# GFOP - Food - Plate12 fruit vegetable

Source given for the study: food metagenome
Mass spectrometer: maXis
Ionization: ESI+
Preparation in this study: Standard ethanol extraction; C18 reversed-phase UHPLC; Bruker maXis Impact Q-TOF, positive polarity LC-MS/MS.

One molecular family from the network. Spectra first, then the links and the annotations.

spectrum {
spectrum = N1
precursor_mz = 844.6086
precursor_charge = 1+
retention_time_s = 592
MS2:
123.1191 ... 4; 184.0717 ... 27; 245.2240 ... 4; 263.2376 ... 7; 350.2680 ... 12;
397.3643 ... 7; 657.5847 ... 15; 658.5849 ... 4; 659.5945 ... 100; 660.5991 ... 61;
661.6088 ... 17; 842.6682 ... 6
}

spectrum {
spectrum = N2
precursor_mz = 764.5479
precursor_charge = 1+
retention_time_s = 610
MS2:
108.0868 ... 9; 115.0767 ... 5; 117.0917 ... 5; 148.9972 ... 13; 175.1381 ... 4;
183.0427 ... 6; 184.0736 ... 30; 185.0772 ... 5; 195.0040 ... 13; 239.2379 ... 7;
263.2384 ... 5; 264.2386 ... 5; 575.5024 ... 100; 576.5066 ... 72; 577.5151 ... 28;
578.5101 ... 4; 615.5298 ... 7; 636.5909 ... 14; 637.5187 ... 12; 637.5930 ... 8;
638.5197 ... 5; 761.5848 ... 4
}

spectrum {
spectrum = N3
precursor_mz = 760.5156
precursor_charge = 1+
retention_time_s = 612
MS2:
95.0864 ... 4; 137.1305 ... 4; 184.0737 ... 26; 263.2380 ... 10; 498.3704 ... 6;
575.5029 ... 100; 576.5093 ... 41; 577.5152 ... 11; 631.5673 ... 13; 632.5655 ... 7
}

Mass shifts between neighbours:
N1 = N3 +C6H12 (84.0931)
N2 = N3 +H4 (4.0323)

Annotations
N1: PS 40:2, C46H86NO10P, [M+H]+; phosphatidylserine by its class-specific fragments. Sum composition; the individual chains are not resolved.
N3: Level 3: PS 34:2 | C40H74NO10P | [M+H]+.
N2: Precursor ion composition C40H79NO10P+; no structure assigned.
